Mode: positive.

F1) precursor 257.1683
81.0700 84 C6H9+ (C7H16N2OS lost)
83.0857 542 C6H11+ (C7H14N2OS lost)
95.0856 85 C7H11+ (C6H14N2OS lost)
97.1013 999 C7H13+ (C6H12N2OS lost)
111.1169 177 C8H15+ (C5H10N2OS lost)
185.1358 158 C11H21S+ (C2H4N2O lost)
212.1468 435 C12H22NS+ (CH3NO lost)
222.1312 90 C13H20NS+ (H2O + NH3 lost)
240.1414 96 C13H22NOS+ (NH3 lost)
257.1691 132 precursor
Identity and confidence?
Ion formula C13H25N2OS+; adduct and structure open. (p = 0.99). tR 9.3 min.

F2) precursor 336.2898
81.0702 20
85.1013 16
98.0965 584 C6H12N+
116.1071 599 C6H14NO+
176.1556 13
180.1004 40
194.1157 44
261.2214 22
318.2780 55
336.2902 999 precursor
What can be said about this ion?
C21H38NO2+; most likely C21H37NO2 as [M+H]+. No structure assigned. (p = 0.97). tR 9.7 min.

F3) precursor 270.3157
85.1012 26
88.0757 10
102.1277 45 C6H16N+ (C12H24 lost)
158.1903 21
184.2055 14
186.2218 782 C12H28N+ (C6H12 lost)
270.3155 999 precursor
What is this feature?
Ion formula C18H40N+; adduct and structure open. (p = 1.00). tR 9.7 min.

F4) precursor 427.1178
111.0443 33
121.0285 999 C7H5O2+
121.9252 13
168.0578 21
333.0763 455 C20H13O5+ (C6H6O lost)
409.0530 20
409.1070 369 C26H17O5+ (H2O lost)
427.1182 705 precursor
What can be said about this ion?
Best ion formula, uncertain: C26H19O6+. (p = 0.56). tR 9.8 min.

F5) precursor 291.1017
77.0734 10
106.9133 10
111.0440 18
114.9121 11
121.0285 999 C7H5O2+ (C12H10O lost)
141.0696 15
163.1136 10
197.0597 431 C13H9O2+ (C6H6O lost)
199.8723 13
291.1015 722 precursor
Annotation?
Ion formula C19H15O3+; adduct and structure open. (p = 0.99). tR 9.9 min.

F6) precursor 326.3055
81.0702 861 C6H9+
83.0857 787 C6H11+
95.0857 999 C7H11+
97.1013 993 C7H13+
109.1013 640 C8H13+
121.1012 346 C9H13+
273.2585 489 C20H33+ (2 H2O + NH3 lost)
291.2674 504 C20H35O+ (H2O + NH3 lost)
308.2964 370
326.3057 651 precursor
Identity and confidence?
Ion formula C20H40NO2+; adduct and structure open. (p = 0.99). tR 11.0 min.

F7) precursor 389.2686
81.0701 18
93.0700 19
95.0857 33
107.0854 16
109.1016 32
111.0917 29
149.0234 999 C8H5O3+
167.0338 148 C8H7O4+
317.2132 17
371.2950 21
Which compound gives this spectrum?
Ion formula C24H37O4+; adduct and structure open. (p = 0.99). tR 11.2 min.

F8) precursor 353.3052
81.0701 450 C6H9+
83.0857 183 C6H11+
95.0855 501 C7H11+
97.1014 179 C7H13+
109.1014 319 C8H13+
121.1014 378 C9H13+
135.1171 247 C10H15+
193.1013 404
317.2836 248 C22H37O+ (2 H2O lost)
335.2949 999 C22H39O2+ (H2O lost)
Identity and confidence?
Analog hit: FA 20:2 | [M+H]+ | delta +44.0262 | +C2H4O. Formula C22H40O3, [M+H]+. The scaffold is a hypothesis. tR 11.2 min.

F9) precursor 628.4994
87.0441 66 C4H7O2+
89.0598 999 C4H9O2+
107.0704 23
130.0863 29
133.0860 716 C6H13O3+
177.1122 201 C8H17O4+
221.1385 27
283.1751 25
327.2018 25
415.2538 184 C18H39O10+
Identity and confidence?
C32H70NO10+; most likely C32H66O10 as [M+NH4]+. No structure assigned. (p = 0.94). tR 11.2 min.
Candidates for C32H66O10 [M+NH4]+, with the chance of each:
- CCCCCCCCCCCCCCOCCOCCOCCOCCOCCOCCOCCOCCOCCO, p=50%
- something else, p=50%

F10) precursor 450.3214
81.0700 46 C6H9+
83.0856 37
85.0650 30
85.1013 125 C6H13+
97.1013 26
123.1168 139 C9H15+
127.1118 78 C8H15O+
141.1274 999 C9H17O+
149.0234 366 C8H5O3+
255.2318 22
Annotation?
Ion formula C26H44NO5+; adduct and structure open. (p = 0.97). tR 11.3 min.

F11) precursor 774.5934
83.0857 60 C6H11+
85.1014 175 C6H13+
87.0442 115 C4H7O2+
89.0598 999 C4H9O2+
97.1012 42 C7H13+
111.1172 44 C8H15+
112.0869 209
117.0910 164 C6H13O2+
133.0860 573 C6H13O3+
177.1124 161 C8H17O4+
Which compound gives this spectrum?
C39H84NO13+; most likely C39H80O13 as [M+NH4]+. No structure assigned. (p = 0.96). tR 11.5 min.
Candidates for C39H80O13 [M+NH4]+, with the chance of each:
- CCCCCCCCCCCCCCCOCCOCCOCCOCCOCCOCCOCCOCCOCCOCCOCCOCCO, p=49%
- something else, p=51%

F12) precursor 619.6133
81.0701 112 C6H9+
83.0857 191 C6H11+
95.0856 148 C7H11+
97.1012 202 C7H13+
109.1013 113 C8H13+
111.1169 107 C8H15+
135.1169 127 C10H15+
275.2736 237 C20H35+
293.2839 303 C20H37O+
310.3105 999 C20H40NO+
What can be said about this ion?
Ion formula C40H79N2O2+; adduct and structure open. (p = 0.93). tR 11.8 min.

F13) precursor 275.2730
81.0701 236 C6H9+ (C14H26 lost)
93.0700 211 C7H9+ (C13H26 lost)
95.0855 216 C7H11+ (C13H24 lost)
107.0856 214 C8H11+ (C12H24 lost)
109.1013 169 C8H13+ (C12H22 lost)
121.1012 389 C9H13+ (C11H22 lost)
135.1169 457 C10H15+ (C10H20 lost)
149.1323 228 C11H17+ (C9H18 lost)
163.1482 139 C12H19+ (C8H16 lost)
275.2736 999 precursor
What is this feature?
Ion formula C20H35+; adduct and structure open. (p = 1.00). tR 11.8 min.
Candidates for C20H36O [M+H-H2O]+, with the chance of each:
- icosa-9,11,14-trien-8-ol, CCCCCC=CCC=CC=CC(O)CCCCCCC, p=6%
- 6R,7S-Epoxy-3Z,9Z-eicosadiene, CCC=CCC1OC1CC=CCCCCCCCCCC, p=4%
- something else, p=90%

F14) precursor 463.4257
81.0702 30
95.0857 42 C7H11+
97.1011 30
109.1013 126 C8H13+
137.0958 40 C9H13O+
154.1227 999 C9H16NO+
171.1492 681 C9H19N2O+
210.1851 26
446.4006 23
463.4242 33 precursor
Annotation?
Ion formula C29H55N2O2+; adduct and structure open. (p = 0.99). tR 11.8 min.

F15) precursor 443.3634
81.0701 13
95.0857 17
109.1011 13
119.0493 11
123.0804 12
159.0919 76 C10H11N2+
160.0758 999 C10H10NO+
177.1024 538 C10H13N2O+
310.3108 23
443.3642 126 precursor
Which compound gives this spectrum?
C28H47N2O2+; most likely C28H46N2O2 as [M+H]+. No structure assigned. (p = 0.98). tR 12.0 min.

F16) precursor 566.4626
85.1014 11
89.0598 110
95.0855 12
109.1014 11
133.0858 79
177.1124 17
239.1488 103 C10H23O6+
311.2946 999 C20H39O2+
What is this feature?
C30H64NO8+; most likely C30H60O8 as [M+NH4]+. No structure assigned. (p = 0.98). tR 12.0 min.
Candidates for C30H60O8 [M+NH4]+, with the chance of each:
- CCCCCCCCCCCCCCCCCC(=O)OCCOCCOCCOCCOCCOCCO, p=26%
- CCCCCCCCCCCCCCCCC(CCOCCOCCOCCOCCOCCO)C(=O)O, p=5%
- something else, p=69%

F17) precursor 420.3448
83.0856 17 C6H11+
85.1012 48 C6H13+
87.9770 91
149.0235 100
150.0266 37
152.9645 31
156.1747 372 C10H22N+
220.9528 56
237.9811 36
420.3447 999 precursor
Which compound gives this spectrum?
Ion formula C24H47NNaO3+; adduct and structure open. This ion alone may not settle the call. (p = 0.98). tR 12.4 min.

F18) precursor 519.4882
81.0701 22
83.0858 14
95.0856 29
109.1012 14
210.1854 999 C13H24NO+
227.2120 162 C13H27N2O+
238.2166 165 C15H28NO+
255.2437 18
502.4629 49 C33H60NO2+ (NH3 lost)
519.4868 29 precursor
What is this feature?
Ion formula C33H63N2O2+; adduct and structure open. (p = 0.97). tR 12.9 min.

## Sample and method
Source given for the study: environmental samples
Instrument: Q Exactive
Method: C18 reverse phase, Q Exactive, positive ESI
Extract: solid phase extraction (PPL), methanol
Material: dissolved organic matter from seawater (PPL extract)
Study: Lab ETNP 2017 and 2018
MassIVE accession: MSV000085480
